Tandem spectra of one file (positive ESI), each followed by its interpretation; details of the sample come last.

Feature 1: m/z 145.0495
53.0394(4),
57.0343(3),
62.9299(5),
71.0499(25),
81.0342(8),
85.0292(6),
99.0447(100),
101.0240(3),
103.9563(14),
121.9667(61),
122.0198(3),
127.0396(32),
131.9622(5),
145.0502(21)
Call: Ion formula C6H9O4+; adduct and structure open. Confidence 0.99. Retention 9.2 min.
Annotated peaks: 71.0499 C4H7O+ (loss of C2H2O3); 81.0342 C5H5O+ (loss of CH2O2 + H2O); 85.0292 C4H5O2+ (loss of C2H4O2); 99.0447 C5H7O2+ (loss of CH2O2); 127.0396 C6H7O3+ (loss of H2O); 145.0502 precursor

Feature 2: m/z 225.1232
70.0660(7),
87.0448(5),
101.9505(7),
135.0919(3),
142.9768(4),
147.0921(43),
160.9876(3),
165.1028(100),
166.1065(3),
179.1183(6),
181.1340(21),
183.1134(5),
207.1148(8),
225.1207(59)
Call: No confident match or formula. Retention 9.3 min.

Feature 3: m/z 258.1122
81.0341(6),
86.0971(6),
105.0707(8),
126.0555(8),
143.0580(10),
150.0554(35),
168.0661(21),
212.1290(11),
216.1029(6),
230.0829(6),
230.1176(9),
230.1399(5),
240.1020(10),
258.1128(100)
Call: Ion formula C15H16NO3+; adduct and structure open. Confidence 0.99. Retention 9.3 min.
Annotated peaks: 81.0341 C5H5O+ (loss of C10H11NO2); 105.0707 C8H9+ (loss of C7H7NO3); 126.0555 C6H8NO2+ (loss of C9H8O); 150.0554 C8H8NO2+ (loss of C7H8O); 168.0661 C8H10NO3+ (loss of C7H6); 216.1029 C13H14NO2+ (loss of C2H2O); 230.0829 C13H12NO3+ (loss of C2H4); 230.1176 C14H16NO2+ (loss of CO); 240.1020 C15H14NO2+ (loss of H2O); 258.1128 precursor

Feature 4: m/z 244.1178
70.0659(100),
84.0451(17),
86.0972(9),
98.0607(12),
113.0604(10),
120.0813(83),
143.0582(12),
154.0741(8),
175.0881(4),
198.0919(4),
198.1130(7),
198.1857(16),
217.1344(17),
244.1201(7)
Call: Ion formula C11H18NO5+; adduct and structure open. Likely class: Carboxylic acids and derivatives. Confidence 0.98. Retention 9.3 min.
Annotated peaks: 70.0659 C4H8N+ (loss of C7H10O5); 84.0451 C4H6NO+ (loss of C7H12O4); 86.0972 C5H12N+ (loss of C6H6O5); 98.0607 C5H8NO+ (loss of C6H10O4); 113.0604 C6H9O2+ (loss of C5H9NO3); 120.0813 C8H10N+ (loss of C3H8O5); 198.1130 C10H16NO3+ (loss of CH2O2); 244.1201 precursor

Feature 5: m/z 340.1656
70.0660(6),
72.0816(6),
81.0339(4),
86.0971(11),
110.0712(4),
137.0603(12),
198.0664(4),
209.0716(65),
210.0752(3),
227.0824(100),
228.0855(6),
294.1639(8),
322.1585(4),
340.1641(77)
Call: No confident match or formula. Retention 9.3 min.

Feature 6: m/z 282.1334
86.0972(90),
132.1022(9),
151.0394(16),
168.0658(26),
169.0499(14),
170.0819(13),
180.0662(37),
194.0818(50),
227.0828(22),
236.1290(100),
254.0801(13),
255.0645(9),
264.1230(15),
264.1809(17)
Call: Ion C14H20NO5+, likely [M+H]+ of C14H19NO5; structure open. Likely class: Carboxylic acids and derivatives. Confidence 0.94. Retention 9.3 min.
Annotated peaks: 86.0972 C5H12N+ (loss of C9H8O5); 132.1022 C6H14NO2+ (loss of C8H6O3); 151.0394 C8H7O3+ (loss of C6H13NO2); 168.0658 C8H10NO3+ (loss of C6H10O2); 169.0499 C8H9O4+ (loss of C6H11NO); 170.0819 C8H12NO3+ (loss of C6H8O2); 180.0662 C9H10NO3+ (loss of C5H10O2); 194.0818 C10H12NO3+ (loss of C4H8O2); 236.1290 C13H18NO3+ (loss of CH2O2)

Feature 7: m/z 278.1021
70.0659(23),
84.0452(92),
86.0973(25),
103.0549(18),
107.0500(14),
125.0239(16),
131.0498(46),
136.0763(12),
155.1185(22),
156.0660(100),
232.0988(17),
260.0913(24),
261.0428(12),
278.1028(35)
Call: Ion formula C14H16NO5+; adduct and structure open. Likely class: Carboxylic acids and derivatives. Confidence 1.00. Retention 9.3 min.
Annotated peaks: 70.0659 C4H8N+; 84.0452 C4H6NO+ (loss of C10H10O4); 103.0549 C8H7+ (loss of C6H9NO5); 107.0500 C7H7O+ (loss of C7H9NO4); 125.0239 C6H5O3+ (loss of C8H11NO2); 131.0498 C9H7O+ (loss of C5H9NO4); 136.0763 C8H10NO+ (loss of C6H6O4); 156.0660 C7H10NO3+ (loss of C7H6O2); 232.0988 C13H14NO3+ (loss of CH2O2); 278.1028 precursor

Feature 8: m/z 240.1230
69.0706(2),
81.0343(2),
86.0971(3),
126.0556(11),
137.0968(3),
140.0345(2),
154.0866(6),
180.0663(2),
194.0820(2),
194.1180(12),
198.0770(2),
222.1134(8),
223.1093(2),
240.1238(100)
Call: Ion C12H18NO4+, likely [M+H]+ of C12H17NO4; structure open. Confidence 0.91. Retention 9.3 min.
Annotated peaks: 69.0706 C5H9+ (loss of C7H9NO4); 81.0343 C5H5O+ (loss of C7H13NO3); 86.0971 C5H12N+ (loss of C7H6O4); 126.0556 C6H8NO2+ (loss of C6H10O2); 137.0968 C9H13O+ (loss of C3H5NO3); 140.0345 C6H6NO3+ (loss of C6H12O); 154.0866 C8H12NO2+ (loss of C4H6O2); 180.0663 C9H10NO3+ (loss of C3H8O); 194.0820 C10H12NO3+ (loss of C2H6O); 194.1180 C11H16NO2+ (loss of CH2O2); 198.0770 C9H12NO4+ (loss of C3H6); 222.1134 C12H16NO3+ (loss of H2O); 240.1238 precursor

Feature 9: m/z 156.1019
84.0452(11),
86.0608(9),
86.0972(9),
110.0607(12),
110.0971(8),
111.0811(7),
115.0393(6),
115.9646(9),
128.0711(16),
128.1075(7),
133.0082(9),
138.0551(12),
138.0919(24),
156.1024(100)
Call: Ion formula C8H14NO2+; adduct and structure open. Confidence 0.99. Retention 9.3 min.
Annotated peaks: 84.0452 C4H6NO+ (loss of C4H8O); 86.0608 C4H8NO+ (loss of C4H6O); 86.0972 C5H12N+ (loss of C3H2O2); 110.0607 C6H8NO+ (loss of C2H6O); 110.0971 C7H12N+ (loss of CH2O2); 111.0811 C7H11O+ (loss of CH3NO); 128.0711 C6H10NO2+ (loss of C2H4); 128.1075 C7H14NO+ (loss of CO); 138.0919 C8H12NO+ (loss of H2O); 156.1024 precursor

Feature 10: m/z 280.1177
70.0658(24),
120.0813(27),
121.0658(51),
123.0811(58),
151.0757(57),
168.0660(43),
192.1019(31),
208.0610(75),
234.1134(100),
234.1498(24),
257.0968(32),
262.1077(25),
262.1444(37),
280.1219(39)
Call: Ion C14H18NO5+, likely [M+H]+ of C14H17NO5; structure open. Confidence 0.87. Retention 9.4 min.
Annotated peaks: 70.0658 C4H8N+; 120.0813 C8H10N+ (loss of C6H8O5); 121.0658 C8H9O+ (loss of C6H9NO4); 123.0811 C8H11O+ (loss of C6H7NO4); 151.0757 C9H11O2+ (loss of C5H7NO3); 168.0660 C8H10NO3+ (loss of C6H8O2); 192.1019 C11H14NO2+ (loss of C3H4O3); 208.0610 C10H10NO4+ (loss of C4H8O); 234.1134 C13H16NO3+ (loss of CH2O2); 262.1077 C14H16NO4+ (loss of H2O); 280.1219 precursor

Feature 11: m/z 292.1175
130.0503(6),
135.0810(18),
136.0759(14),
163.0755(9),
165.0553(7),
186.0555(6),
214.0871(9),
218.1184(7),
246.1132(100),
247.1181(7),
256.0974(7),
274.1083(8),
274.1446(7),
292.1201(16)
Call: Ion C15H18NO5+, likely [M+H]+ of C15H17NO5; structure open. Confidence 0.85. Retention 9.4 min.
Annotated peaks: 130.0503 C5H8NO3+ (loss of C10H10O2); 135.0810 C9H11O+ (loss of C6H7NO4); 136.0759 C8H10NO+ (loss of C7H8O4); 163.0755 C10H11O2+ (loss of C5H7NO3); 165.0553 C9H9O3+ (loss of C6H9NO2); 186.0555 C11H8NO2+ (loss of C4H10O3); 214.0871 C13H12NO2+ (loss of C2H6O3); 218.1184 C13H16NO2+ (loss of C2H2O3); 246.1132 C14H16NO3+ (loss of CH2O2); 256.0974 C15H14NO3+ (loss of 2 H2O); 274.1083 C15H16NO4+ (loss of H2O); 292.1201 precursor

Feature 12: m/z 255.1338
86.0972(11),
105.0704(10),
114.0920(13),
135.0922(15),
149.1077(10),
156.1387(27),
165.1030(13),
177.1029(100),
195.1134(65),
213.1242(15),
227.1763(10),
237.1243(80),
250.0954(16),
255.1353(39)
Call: Ion C12H19N2O4+, likely [M+H]+ of C12H18N2O4; structure open. Confidence 0.94. Retention 9.4 min.
Annotated peaks: 86.0972 C5H12N+ (loss of C7H7NO4); 105.0704 C8H9+ (loss of C4H10N2O4); 114.0920 C6H12NO+ (loss of C6H7NO3); 135.0922 C8H11N2+ (loss of C4H8O4); 149.1077 C9H13N2+ (loss of C3H6O4); 156.1387 C9H18NO+ (loss of C3HNO3); 165.1030 C9H13N2O+ (loss of C3H6O3); 177.1029 C10H13N2O+ (loss of C2H6O3); 195.1134 C10H15N2O2+ (loss of C2H4O2); 213.1242 C10H17N2O3+ (loss of C2H2O); 237.1243 C12H17N2O3+ (loss of H2O); 255.1353 precursor

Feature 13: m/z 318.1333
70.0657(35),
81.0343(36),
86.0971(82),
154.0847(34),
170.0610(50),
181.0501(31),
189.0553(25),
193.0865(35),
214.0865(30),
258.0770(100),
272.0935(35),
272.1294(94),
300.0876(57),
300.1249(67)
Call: Unassigned. Retention 9.4 min.

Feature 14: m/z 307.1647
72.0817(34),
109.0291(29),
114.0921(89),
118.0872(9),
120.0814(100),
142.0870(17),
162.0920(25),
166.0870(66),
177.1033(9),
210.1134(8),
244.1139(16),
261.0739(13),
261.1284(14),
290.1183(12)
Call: Ion C16H23N2O4+, likely [M+H]+ of C16H22N2O4; structure open. Confidence 0.98. Retention 9.4 min.
Annotated peaks: 72.0817 C4H10N+; 109.0291 C6H5O2+ (loss of C10H18N2O2); 114.0921 C6H12NO+ (loss of C10H11NO3); 118.0872 C5H12NO2+ (loss of C11H11NO2); 120.0814 C8H10N+ (loss of C8H13NO4); 142.0870 C7H12NO2+ (loss of C9H11NO2); 162.0920 C10H12NO+ (loss of C6H11NO3); 166.0870 C9H12NO2+ (loss of C7H11NO2); 177.1033 C10H13N2O+ (loss of C6H10O3); 210.1134 C11H16NO3+ (loss of C5H7NO)

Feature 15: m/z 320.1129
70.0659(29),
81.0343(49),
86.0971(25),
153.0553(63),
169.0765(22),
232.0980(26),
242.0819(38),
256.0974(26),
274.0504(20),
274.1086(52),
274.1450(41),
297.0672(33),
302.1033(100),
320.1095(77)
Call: Ion C16H18NO6+, likely [M+H]+ of C16H17NO6; structure open. Confidence 0.71. Retention 9.4 min.
Annotated peaks: 70.0659 C4H8N+; 81.0343 C5H5O+; 86.0971 C5H12N+; 153.0553 C8H9O3+ (loss of C8H9NO3); 232.0980 C13H14NO3+ (loss of C3H4O3); 242.0819 C14H12NO3+ (loss of C2H6O3); 256.0974 C15H14NO3+ (loss of CH2O2 + H2O); 274.1086 C15H16NO4+ (loss of CH2O2); 302.1033 C16H16NO5+ (loss of H2O)

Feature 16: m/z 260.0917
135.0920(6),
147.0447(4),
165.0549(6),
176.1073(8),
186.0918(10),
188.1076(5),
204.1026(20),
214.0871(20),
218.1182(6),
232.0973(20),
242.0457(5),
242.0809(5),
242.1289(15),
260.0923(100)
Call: Ion formula C14H14NO4+; adduct and structure open. Confidence 1.00. Retention 9.4 min.
Annotated peaks: 147.0447 C9H7O2+ (loss of C5H7NO2); 165.0549 C9H9O3+ (loss of C5H5NO); 176.1073 C11H14NO+ (loss of C3O3); 186.0918 C12H12NO+ (loss of C2H2O3); 188.1076 C12H14NO+ (loss of C2O3); 204.1026 C12H14NO2+ (loss of C2O2); 214.0871 C13H12NO2+ (loss of CH2O2); 232.0973 C13H14NO3+ (loss of CO); 260.0923 precursor

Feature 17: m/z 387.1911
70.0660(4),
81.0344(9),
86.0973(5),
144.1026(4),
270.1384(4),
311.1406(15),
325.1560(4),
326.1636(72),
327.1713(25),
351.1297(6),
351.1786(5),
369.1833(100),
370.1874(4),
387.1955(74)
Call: No annotation. Retention 9.5 min.

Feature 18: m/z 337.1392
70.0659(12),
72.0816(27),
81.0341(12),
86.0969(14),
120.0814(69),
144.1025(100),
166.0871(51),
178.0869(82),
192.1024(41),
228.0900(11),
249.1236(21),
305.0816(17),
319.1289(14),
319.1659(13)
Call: Ion C16H21N2O6+, likely [M+H]+ of C16H20N2O6; structure open. Confidence 0.94. Retention 9.5 min.
Annotated peaks: 70.0659 C4H8N+; 72.0816 C4H10N+; 81.0341 C5H5O+; 86.0969 C5H12N+; 120.0814 C8H10N+; 144.1025 C7H14NO2+ (loss of C9H7NO4); 166.0871 C9H12NO2+ (loss of C7H9NO4); 178.0869 C10H12NO2+ (loss of C6H9NO4); 192.1024 C11H14NO2+ (loss of C5H7NO4); 228.0900 C13H12N2O2+•; 249.1236 C13H17N2O3+ (loss of C3H4O3)
Possible structures for C16H20N2O6 [M+H]+ (probability): CC(=O)NC(CCC(=O)NC(Cc1ccccc1)C(=O)O)C(=O)O (in silico): 0.05; CC(=O)NC(Cc1ccccc1)C(=O)NC(CCC(=O)O)C(=O)O: 0.05; something else: 0.90

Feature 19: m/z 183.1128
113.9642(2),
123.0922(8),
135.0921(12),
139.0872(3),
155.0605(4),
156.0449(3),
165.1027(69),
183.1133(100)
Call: Ion formula C9H15N2O2+; adduct and structure open. Confidence 0.99. Retention 9.5 min.
Annotated peaks: 123.0922 C7H11N2+ (loss of C2H4O2); 135.0921 C8H11N2+ (loss of CH4O2); 139.0872 C7H11N2O+ (loss of C2H4O); 165.1027 C9H13N2O+ (loss of H2O); 183.1133 precursor

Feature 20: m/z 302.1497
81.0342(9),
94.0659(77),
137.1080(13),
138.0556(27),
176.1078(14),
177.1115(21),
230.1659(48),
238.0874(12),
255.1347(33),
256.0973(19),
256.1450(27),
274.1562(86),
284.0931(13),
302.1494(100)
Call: No annotation. Retention 9.5 min.

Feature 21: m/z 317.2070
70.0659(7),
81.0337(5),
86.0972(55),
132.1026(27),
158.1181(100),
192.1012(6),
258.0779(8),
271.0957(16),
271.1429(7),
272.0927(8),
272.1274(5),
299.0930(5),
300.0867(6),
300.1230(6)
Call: Ion C15H29N2O5+, likely [M+H]+ of C15H28N2O5; structure open. Confidence 0.99. Retention 9.5 min.
Annotated peaks: 70.0659 C4H8N+; 81.0337 C5H5O+; 86.0972 C5H12N+; 132.1026 C6H14NO2+ (loss of C9H15NO3); 158.1181 C8H16NO2+ (loss of C7H13NO3)

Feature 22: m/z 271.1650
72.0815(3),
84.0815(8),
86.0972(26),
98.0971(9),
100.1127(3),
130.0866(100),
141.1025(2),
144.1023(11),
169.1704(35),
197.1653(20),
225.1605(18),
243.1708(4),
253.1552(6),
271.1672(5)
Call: Ion C13H23N2O4+, likely [M+H]+ of C13H22N2O4; structure open. Likely class: Carboxylic acids and derivatives. Confidence 0.98. Retention 9.6 min.
Annotated peaks: 84.0815 C5H10N+ (loss of C8H13NO4); 86.0972 C5H12N+ (loss of C8H11NO4); 98.0971 C6H12N+ (loss of C7H11NO4); 130.0866 C6H12NO2+ (loss of C7H11NO2); 144.1023 C7H14NO2+ (loss of C6H9NO2); 169.1704 C10H21N2+ (loss of C3H2O4); 197.1653 C11H21N2O+ (loss of C2H2O3); 225.1605 C12H21N2O2+ (loss of CH2O2); 253.1552 C13H21N2O3+ (loss of H2O); 271.1672 precursor

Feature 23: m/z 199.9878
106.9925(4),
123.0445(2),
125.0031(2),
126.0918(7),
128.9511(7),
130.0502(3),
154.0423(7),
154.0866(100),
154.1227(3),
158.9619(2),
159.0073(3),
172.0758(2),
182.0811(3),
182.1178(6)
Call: Unassigned. Retention 9.6 min.

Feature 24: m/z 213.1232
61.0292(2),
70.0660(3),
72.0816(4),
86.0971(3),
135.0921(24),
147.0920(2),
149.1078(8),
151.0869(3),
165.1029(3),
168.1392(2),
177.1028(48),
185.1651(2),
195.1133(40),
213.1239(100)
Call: Ion formula C10H17N2O3+; adduct and structure open. Confidence 1.00. Retention 9.6 min.
Annotated peaks: 61.0292 C2H5O2+ (loss of C8H12N2O); 70.0660 C4H8N+ (loss of C6H9NO3); 72.0816 C4H10N+ (loss of C6H7NO3); 86.0971 C5H12N+ (loss of C5H5NO3); 135.0921 C8H11N2+ (loss of C2H6O3); 149.1078 C9H13N2+ (loss of CH2O2 + H2O); 151.0869 C8H11N2O+ (loss of C2H6O2); 165.1029 C9H13N2O+ (loss of CH4O2); 177.1028 C10H13N2O+ (loss of 2 H2O); 195.1133 C10H15N2O2+ (loss of H2O); 213.1239 precursor

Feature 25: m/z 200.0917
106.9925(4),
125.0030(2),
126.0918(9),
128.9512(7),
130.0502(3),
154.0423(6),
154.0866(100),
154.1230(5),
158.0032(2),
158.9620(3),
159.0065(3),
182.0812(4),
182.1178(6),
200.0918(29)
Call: Ion formula C9H14NO4+; adduct and structure open. Confidence 0.99. Retention 9.6 min.
Annotated peaks: 126.0918 C7H12NO+ (loss of C2H2O3); 154.0866 C8H12NO2+ (loss of CH2O2); 200.0918 precursor

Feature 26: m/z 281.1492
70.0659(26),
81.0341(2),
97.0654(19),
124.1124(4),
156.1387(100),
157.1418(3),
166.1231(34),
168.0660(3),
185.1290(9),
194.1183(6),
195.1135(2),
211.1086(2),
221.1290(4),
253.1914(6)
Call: Best ion formula, uncertain: C14H21N2O4+. Confidence 0.74. Retention 9.6 min.
Annotated peaks: 70.0659 C4H8N+; 97.0654 C6H9O+ (loss of C8H12N2O3); 124.1124 C8H14N+ (loss of C6H7NO4); 156.1387 C9H18NO+ (loss of C5H3NO3); 166.1231 C10H16NO+ (loss of C4H5NO3); 185.1290 C9H17N2O2+ (loss of C5H4O2); 194.1183 C11H16NO2+ (loss of C3H5NO2); 221.1290 C12H17N2O2+ (loss of C2H4O2)

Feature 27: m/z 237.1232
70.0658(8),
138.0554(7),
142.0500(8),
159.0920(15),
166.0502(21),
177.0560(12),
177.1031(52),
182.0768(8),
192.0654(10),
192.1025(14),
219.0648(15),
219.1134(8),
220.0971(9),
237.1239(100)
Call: Ion formula C12H17N2O3+; adduct and structure open. Confidence 0.98. Retention 9.6 min.
Annotated peaks: 70.0658 C4H8N+ (loss of C8H9NO3); 138.0554 C7H8NO2+ (loss of C5H9NO); 142.0500 C6H8NO3+ (loss of C6H9N); 159.0920 C10H11N2+ (loss of C2H6O3); 166.0502 C8H8NO3+ (loss of C4H9N); 177.0560 C10H9O3+ (loss of C2H8N2); 177.1031 C10H13N2O+ (loss of C2H4O2); 192.1025 C11H14NO2+ (loss of CH3NO); 219.1134 C12H15N2O2+ (loss of H2O); 220.0971 C12H14NO3+ (loss of NH3); 237.1239 precursor

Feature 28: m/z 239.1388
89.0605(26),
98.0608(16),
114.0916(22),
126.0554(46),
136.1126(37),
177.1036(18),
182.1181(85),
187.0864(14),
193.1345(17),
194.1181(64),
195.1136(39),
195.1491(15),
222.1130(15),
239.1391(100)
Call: Ion formula C12H19N2O3+; adduct and structure open. Confidence 0.99. Retention 9.6 min.
Annotated peaks: 98.0608 C5H8NO+ (loss of C7H11NO2); 114.0916 C6H12NO+ (loss of C6H7NO2); 126.0554 C6H8NO2+ (loss of C6H11NO); 136.1126 C9H14N+ (loss of C3H5NO3); 177.1036 C10H13N2O+ (loss of C2H6O2); 182.1181 C10H16NO2+ (loss of C2H3NO); 187.0864 C11H11N2O+ (loss of CH8O2); 193.1345 C11H17N2O+ (loss of CH2O2); 194.1181 C11H16NO2+ (loss of CH3NO); 195.1136 C10H15N2O2+ (loss of C2H4O); 195.1491 C11H19N2O+ (loss of CO2); 222.1130 C12H16NO3+ (loss of NH3); 239.1391 precursor

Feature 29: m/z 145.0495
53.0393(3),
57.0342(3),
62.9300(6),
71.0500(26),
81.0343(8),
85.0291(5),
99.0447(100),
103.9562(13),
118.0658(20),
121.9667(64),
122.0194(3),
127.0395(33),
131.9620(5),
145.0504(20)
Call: Ion formula C6H9O4+; adduct and structure open. Confidence 0.99. Retention 9.6 min.
Annotated peaks: 71.0500 C4H7O+ (loss of C2H2O3); 81.0343 C5H5O+ (loss of CH2O2 + H2O); 85.0291 C4H5O2+ (loss of C2H4O2); 99.0447 C5H7O2+ (loss of CH2O2); 127.0395 C6H7O3+ (loss of H2O); 145.0504 precursor

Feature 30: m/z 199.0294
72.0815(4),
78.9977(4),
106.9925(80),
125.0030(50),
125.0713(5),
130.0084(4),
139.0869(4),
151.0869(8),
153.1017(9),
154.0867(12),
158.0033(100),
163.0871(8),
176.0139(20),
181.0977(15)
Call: Not annotated. Retention 9.6 min.

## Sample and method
Source given for the study: cereal vinegar sediment (food)
Mass spectrometer: Q Exactive HF-X
Preparation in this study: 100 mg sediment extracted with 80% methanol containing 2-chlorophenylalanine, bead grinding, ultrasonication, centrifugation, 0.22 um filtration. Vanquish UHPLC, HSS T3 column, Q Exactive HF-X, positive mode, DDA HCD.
Extract: 80% methanol
Method: positive mode, HSS T3, Q Exactive HF-X
Material: cereal vinegar sediment
Data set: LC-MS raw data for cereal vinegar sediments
